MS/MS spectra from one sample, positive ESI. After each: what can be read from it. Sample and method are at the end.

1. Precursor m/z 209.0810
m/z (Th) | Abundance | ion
79.0548 | 38 | C6H7+ loss of C5H6O4
81.0341 | 27 | 
83.0134 | 77 | C4H3O2+ loss of C7H10O2
91.0548 | 26 | 
105.0702 | 19 | 
107.0495 | 32 | 
107.0859 | 42 | C8H11+ loss of C3H2O4
115.0546 | 27 | 
117.0702 | 55 | C9H9+ loss of C2H4O4
121.0650 | 27 | 
135.0805 | 115 | C9H11O+ loss of C2H2O3
145.0649 | 20 | 
149.0598 | 24 | 
153.0545 | 21 | 
163.0753 | 82 | C10H11O2+ loss of CH2O2
167.0704 | 31 | 
191.0702 | 905 | C11H11O3+ loss of H2O
209.0808 | 999 | precursor
Which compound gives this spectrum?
The ion is C11H13O4+.

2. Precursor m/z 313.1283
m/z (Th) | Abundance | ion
76.0304 | 58 | 
94.8908 | 50 | 
135.8287 | 53 | 
140.1350 | 61 | 
163.8943 | 54 | 
166.1976 | 56 | 
191.0707 | 131 | C11H11O3+ loss of C4H10O4
193.0861 | 351 | C11H13O3+ loss of C4H8O4
207.8826 | 59 | 
217.0858 | 202 | C13H13O3+ loss of C2H8O4
226.0560 | 63 | 
235.0968 | 693 | C13H15O4+ loss of C2H6O3
245.0817 | 376 | C14H13O4+ loss of CH8O3
253.1072 | 999 | C13H17O5+ loss of C2H4O2
263.0919 | 684 | C14H15O5+ loss of CH6O2
295.1180 | 235 | C15H19O6+ loss of H2O
313.1279 | 383 | precursor
Annotation?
Likely formula C15H20O7 ([M+H]+, ion C15H21O7+).
Candidates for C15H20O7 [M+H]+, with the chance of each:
COC(=O)C(CC(=O)O)Cc1cc(OC)c(OC)c(OC)c1 (0.10)
COC(=O)CCCCc1oc(CCC(=O)O)c(C(=O)O)c1C (in silico) (0.04)
none of these (0.86)

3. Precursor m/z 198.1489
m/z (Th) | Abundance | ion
57.0344 | 80 | C3H5O+ loss of C8H15NO
67.0551 | 323 | C5H7+ loss of C6H13NO2
69.0707 | 65 | C5H9+ loss of C6H11NO2
72.0120 | 54 | 
79.0550 | 241 | C6H7+ loss of C5H13NO2
81.0706 | 155 | C6H9+ loss of C5H11NO2
83.0498 | 136 | C5H7O+ loss of C6H13NO
85.0654 | 67 | C5H9O+ loss of C6H11NO
91.0548 | 156 | C7H7+ loss of C4H13NO2
93.0704 | 354 | C7H9+ loss of C4H11NO2
97.0652 | 159 | C6H9O+ loss of C5H11NO
107.0858 | 280 | C8H11+ loss of C3H9NO2
119.0860 | 99 | C9H11+ loss of C2H9NO2
121.1015 | 185 | C9H13+ loss of C2H7NO2
135.1170 | 999 | C10H15+ loss of CH5NO2
145.1015 | 186 | C11H13+ loss of 2 H2O + NH3
163.1121 | 189 | C11H15O+ loss of H2O + NH3
181.1222 | 245 | C11H17O2+ loss of NH3
198.1494 | 101 | precursor
Which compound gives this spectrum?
The ion is C11H20NO2+.

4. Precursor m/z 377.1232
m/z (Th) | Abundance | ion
83.0134 | 21 | 
177.0550 | 31 | 
191.0701 | 223 | C11H11O3+ loss of C8H10O5
209.0807 | 999 | C11H13O4+ loss of C8H8O4
331.1178 | 47 | C18H19O6+ loss of CH2O2
377.1229 | 274 | precursor
Best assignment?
Likely formula C19H20O8 ([M+H]+, ion C19H21O8+).

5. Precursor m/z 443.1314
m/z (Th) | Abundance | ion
53.9725 | 37 | 
72.0156 | 41 | 
74.0974 | 48 | 
182.1828 | 33 | 
231.0626 | 357 | C11H12NaO4+
235.0340 | 62 | 
235.0577 | 999 | C10H12NaO5+
235.0803 | 66 | C7H16NaO7+
383.1110 | 51 | C19H20NaO7+ loss of C2H4O2
425.1222 | 185 | C21H22NaO8+ loss of H2O
443.1313 | 863 | precursor
Annotation?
Likely formula C21H24O9 ([M+Na]+, ion C21H24NaO9+).

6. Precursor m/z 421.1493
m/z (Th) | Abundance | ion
191.0703 | 150 | C11H11O3+
195.0656 | 23 | 
209.0808 | 999 | C11H13O4+
301.1090 | 34 | 
343.1143 | 20 | 
385.1284 | 48 | C21H21O7+ loss of 2 H2O
403.1379 | 174 | 
421.1481 | 23 | precursor
Best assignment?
Likely formula C21H24O9 ([M+H]+, ion C21H25O9+). Likely class: Depsides and depsidones.

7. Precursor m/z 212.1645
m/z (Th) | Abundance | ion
55.9855 | 66 | 
67.0549 | 654 | C5H7+ loss of C7H15NO2
69.0708 | 194 | C5H9+ loss of C7H13NO2
79.0548 | 250 | C6H7+ loss of C6H15NO2
81.0705 | 999 | C6H9+ loss of C6H13NO2
83.0860 | 164 | C6H11+ loss of C6H11NO2
85.0654 | 78 | C5H9O+ loss of C7H13NO
91.0548 | 171 | C7H7+ loss of C5H15NO2
93.0703 | 923 | C7H9+ loss of C5H13NO2
95.0860 | 207 | C7H11+ loss of C5H11NO2
97.0653 | 144 | C6H9O+ loss of C6H13NO
107.0860 | 233 | C8H11+ loss of C4H11NO2
117.0705 | 114 | C9H9+ loss of C3H13NO2
121.1013 | 253 | C9H13+ loss of C3H9NO2
131.0858 | 126 | C10H11+ loss of C2H11NO2
133.1013 | 212 | C10H13+ loss of C2H9NO2
135.1167 | 294 | C10H15+ loss of C2H7NO2
149.1324 | 817 | C11H17+ loss of CH5NO2
151.1123 | 73 | C10H15O+ loss of C2H7NO
158.0703 | 90 | 
159.1168 | 368 | C12H15+ loss of 2 H2O + NH3
177.1266 | 223 | 
195.1382 | 446 | C12H19O2+ loss of NH3
212.1630 | 105 | precursor
What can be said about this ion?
The ion is C12H22NO2+.

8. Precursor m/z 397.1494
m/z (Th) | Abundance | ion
206.0576 | 20 | 
235.0964 | 999 | C13H15O4+ loss of C6H10O5
397.1498 | 35 | precursor
What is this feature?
Likely formula C19H24O9 ([M+H]+, ion C19H25O9+).

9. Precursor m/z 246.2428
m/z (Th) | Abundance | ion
57.0707 | 19 | C4H9+ loss of C10H23NO2
70.0659 | 32 | 
74.0960 | 15 | 
88.0764 | 77 | 
102.0917 | 22 | 
106.0865 | 52 | 
196.2496 | 13 | 
228.2319 | 53 | C14H30NO+ loss of H2O
246.2427 | 999 | precursor
Which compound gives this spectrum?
The ion is C14H32NO2+.

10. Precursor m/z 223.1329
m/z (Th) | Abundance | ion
57.0708 | 302 | C4H9+ loss of C9H10O3
57.9807 | 11 | 
61.0351 | 10 | 
68.9978 | 18 | C3HO2+ loss of C10H18O
69.0704 | 24 | C5H9+ loss of C8H10O3
72.9765 | 11 | 
74.0825 | 17 | 
79.0545 | 11 | 
81.0703 | 58 | C6H9+ loss of C7H10O3
97.0653 | 76 | C6H9O+ loss of C7H10O2
107.0862 | 15 | C8H11+ loss of C5H8O3
119.0852 | 14 | C9H11+ loss of C4H8O3
125.0596 | 24 | C7H9O2+ loss of C6H10O
131.0859 | 12 | 
135.0440 | 33 | C8H7O2+ loss of C5H12O
135.0800 | 15 | C9H11O+ loss of C4H8O2
149.0598 | 78 | C9H9O2+ loss of C4H10O
149.1328 | 18 | C11H17+ loss of C2H2O3
159.1168 | 51 | C12H15+ loss of CH2O2 + H2O
177.1275 | 162 | C12H17O+ loss of CH2O2
205.1227 | 68 | C13H17O2+ loss of H2O
223.1329 | 999 | precursor
What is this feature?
Likely formula C13H18O3 ([M+H]+, ion C13H19O3+).

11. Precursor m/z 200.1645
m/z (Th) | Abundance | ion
55.0550 | 98 | C4H7+ loss of C7H15NO2
67.0550 | 396 | C5H7+ loss of C6H15NO2
69.0706 | 194 | C5H9+ loss of C6H13NO2
71.0500 | 230 | C4H7O+ loss of C7H15NO
79.0549 | 61 | C6H7+ loss of C5H15NO2
81.0705 | 999 | C6H9+ loss of C5H13NO2
83.0495 | 23 | 
83.0860 | 50 | C6H11+ loss of C5H11NO2
85.0654 | 475 | C5H9O+ loss of C6H13NO
91.0548 | 122 | C7H7+ loss of C4H15NO2
93.0698 | 26 | 
95.0860 | 958 | C7H11+ loss of C4H11NO2
97.0655 | 62 | C6H9O+ loss of C5H13NO
99.0810 | 70 | C6H11O+ loss of C5H11NO
105.0704 | 131 | C8H9+ loss of C3H13NO2
107.0857 | 57 | C8H11+ loss of C3H11NO2
119.0860 | 163 | C9H11+ loss of C2H11NO2
121.1012 | 121 | C9H13+ loss of C2H9NO2
123.0805 | 23 | 
123.1170 | 157 | C9H15+ loss of C2H7NO2
137.1324 | 43 | C10H17+ loss of CH5NO2
147.1167 | 553 | C11H15+ loss of 2 H2O + NH3
165.1273 | 284 | C11H17O+ loss of H2O + NH3
183.1385 | 119 | C11H19O2+ loss of NH3
200.1640 | 40 | precursor
Best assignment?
The ion is C11H22NO2+.

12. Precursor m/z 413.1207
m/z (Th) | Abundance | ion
100.0694 | 23 | 
176.9481 | 21 | 
205.0472 | 208 | C9H10NaO4+
231.0628 | 80 | C11H12NaO4+ loss of C9H10O4
359.7603 | 26 | 
410.9077 | 30 | 
413.1205 | 999 | precursor
Which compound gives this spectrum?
The ion is C20H22NaO8+.
Candidates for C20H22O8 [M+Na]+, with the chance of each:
O=Cc1cccc(OCCOCCOCCOc2cccc(C=O)c2O)c1O (0.11)
none of these (0.89)

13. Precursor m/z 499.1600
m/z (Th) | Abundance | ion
57.0731 | 27 | 
151.0395 | 86 | C8H7O3+
179.0705 | 107 | C10H11O3+
183.2259 | 28 | 
191.0706 | 185 | C11H11O3+
197.0808 | 564 | C10H13O4+
209.0807 | 999 | C11H13O4+
303.0860 | 109 | C16H15O6+ loss of C10H12O4
343.9874 | 29 | 
347.1126 | 857 | C18H19O7+ loss of C8H8O3
461.7547 | 29 | 
Identity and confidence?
Ion formula probably C26H27O10+.

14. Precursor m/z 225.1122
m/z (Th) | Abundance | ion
71.0499 | 41 | C4H7O+ loss of C8H10O3
83.0134 | 37 | 
113.0600 | 102 | C6H9O2+ loss of C6H8O2
123.0807 | 33 | 
137.0598 | 22 | 
151.0754 | 165 | C9H11O2+ loss of C3H6O2
161.0962 | 44 | C11H13O+ loss of CH2O2 + H2O
165.0907 | 26 | 
169.0860 | 27 | 
179.1067 | 252 | C11H15O2+ loss of CH2O2
183.0654 | 31 | 
189.0910 | 138 | C12H13O2+ loss of 2 H2O
192.0782 | 58 | 
207.1016 | 999 | C12H15O3+ loss of H2O
225.1121 | 917 | precursor
Best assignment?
Likely formula C12H16O4 ([M+H]+, ion C12H17O4+).

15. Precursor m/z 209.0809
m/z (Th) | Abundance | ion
79.0548 | 23 | 
83.0134 | 77 | 
91.0547 | 23 | 
107.0496 | 26 | C7H7O+ loss of C4H6O3
107.0858 | 57 | 
115.0544 | 33 | 
117.0703 | 62 | 
121.0649 | 35 | 
135.0805 | 137 | C9H11O+ loss of C2H2O3
149.0598 | 43 | 
153.0546 | 25 | C8H9O3+ loss of C3H4O
163.0753 | 87 | C10H11O2+ loss of CH2O2
167.0701 | 40 | C9H11O3+ loss of C2H2O
191.0703 | 946 | C11H11O3+ loss of H2O
209.0809 | 999 | precursor
What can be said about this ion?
Level 3: related to the [M+H]+ ion of 1H-2-benzopyran-1-one, 6,8-dihydroxy-3-methyl-, Cc1cc2cc(O)cc(O)c2c(=O)o1, with +CH4 (+16.0313 Da). 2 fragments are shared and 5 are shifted. Likely C11H12O4, observed as [M+H]+. Treat the relationship as a lead only.

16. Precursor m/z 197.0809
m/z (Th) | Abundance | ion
71.0565 | 8 | 
123.0809 | 20 | C8H11O+ loss of C2H2O3
151.0756 | 69 | C9H11O2+ loss of CH2O2
153.0545 | 17 | 
155.0705 | 121 | C8H11O3+ loss of C2H2O
161.0599 | 19 | 
164.0453 | 12 | 
179.0702 | 311 | C10H11O3+ loss of H2O
197.0809 | 999 | precursor
Identity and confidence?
Level 2: Xanthoxylin | C10H12O4 | [M+H]+ | COc1cc(O)c(C(C)=O)c(OC)c1. Belongs to Organic oxygen compounds / Organooxygen compounds.

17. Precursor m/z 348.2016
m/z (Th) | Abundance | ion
69.0342 | 27 | 
113.0600 | 999 | C6H9O2+
Best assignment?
The ion is C16H30NO7+.

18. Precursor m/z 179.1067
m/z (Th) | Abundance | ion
57.0344 | 859 | C3H5O+ loss of C8H10O
74.0846 | 31 | 
133.0644 | 43 | C9H9O+ loss of C2H6O
151.0755 | 282 | C9H11O2+ loss of C2H4
159.1901 | 30 | 
161.0962 | 42 | C11H13O+ loss of H2O
179.1067 | 999 | precursor
What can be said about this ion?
Likely formula C11H14O2 ([M+H]+, ion C11H15O2+).
Candidates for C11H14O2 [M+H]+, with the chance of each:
1-(4-ethoxyphenyl)propan-1-one, CCOc1ccc(C(=O)CC)cc1 (0.19)
5-phenylvaleric acid, O=C(O)CCCCc1ccccc1 (0.05)
none of these (0.76)

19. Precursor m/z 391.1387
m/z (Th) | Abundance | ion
57.0707 | 66 | C4H9+
71.0861 | 64 | C5H11+
149.0233 | 393 | C8H5O3+
167.0340 | 69 | C8H7O4+
191.0702 | 249 | C11H11O3+
209.0808 | 999 | C11H13O4+ loss of C9H10O4
270.0877 | 23 | 
271.0959 | 63 | 
285.1121 | 44 | C17H17O4+ loss of C3H6O4
313.1072 | 59 | C18H17O5+ loss of C2H6O3
345.1344 | 41 | C19H21O6+ loss of CH2O2
359.1123 | 318 | C19H19O7+ loss of CH4O
373.1281 | 167 | C20H21O7+ loss of H2O
391.1382 | 180 | precursor
Best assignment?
Likely formula C20H22O8 ([M+H]+, ion C20H23O8+).
Candidates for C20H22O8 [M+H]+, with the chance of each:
COc1cc(O)c(C(C)=O)c(O)c1CC1=C(O)C(C)(C)C(=O)C(C(C)=O)=C1O (0.07)
COc1c(Cc2c(O)c(C)c(OC)c(C(C)=O)c2O)c(O)cc(O)c1C(C)=O (0.05)
none of these (0.88)

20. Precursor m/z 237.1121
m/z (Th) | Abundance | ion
105.0703 | 25 | 
107.0860 | 24 | 
121.0653 | 23 | 
135.0801 | 36 | 
145.1017 | 22 | 
147.0814 | 20 | 
163.0757 | 37 | 
176.0834 | 69 | 
177.0546 | 120 | C10H9O3+ loss of C3H8O
177.0910 | 62 | C11H13O2+ loss of C2H4O2
189.0909 | 99 | C12H13O2+ loss of CH4O2
191.1067 | 49 | C12H15O2+ loss of CH2O2
201.0912 | 41 | C13H13O2+ loss of 2 H2O
204.0781 | 400 | C12H12O3+•
219.1015 | 999 | C13H15O3+ loss of H2O
237.1116 | 177 | precursor
Which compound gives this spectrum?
Likely formula C13H16O4 ([M+H]+, ion C13H17O4+).

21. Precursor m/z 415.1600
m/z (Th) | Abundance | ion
57.0708 | 325 | C4H9+
85.0652 | 37 | 
127.0393 | 200 | C6H7O3+
127.0758 | 44 | C7H11O2+
153.0183 | 926 | C7H5O4+
169.0495 | 21 | 
253.1071 | 999 | C13H17O5+ loss of C6H10O5
Annotation?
Likely formula C19H26O10 ([M+H]+, ion C19H27O10+). Likely class: Organooxygen compounds.

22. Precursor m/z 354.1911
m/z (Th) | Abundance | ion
86.0971 | 54 | C5H12N+
151.0206 | 28 | 
153.0914 | 50 | C9H13O2+
156.1020 | 49 | C8H14NO2+ loss of C10H14O4
179.1067 | 149 | C11H15O2+ loss of C7H13NO4
205.0864 | 215 | C12H13O3+ loss of C6H15NO3
223.0967 | 95 | C12H15O4+ loss of C6H13NO2
248.7522 | 26 | 
290.1747 | 72 | 
336.1806 | 999 | C18H26NO5+ loss of H2O
354.1923 | 207 | precursor
Best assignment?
Likely formula C18H27NO6 ([M+H]+, ion C18H28NO6+). Likely class: Carboxylic acids and derivatives.
Candidates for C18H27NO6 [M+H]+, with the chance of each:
CCC(C)C(NC(=O)CCC(O)c1ccc(OC)cc1OC)C(=O)O (0.11)
CCC(C)C(NC(=O)CC1CCC(=O)C1CC=CCC(=O)O)C(=O)O (0.06)
COc1ccc(C(O)CCC(=O)NC(CC(C)C)C(=O)O)c(OC)c1 (0.05)
none of these (0.78)
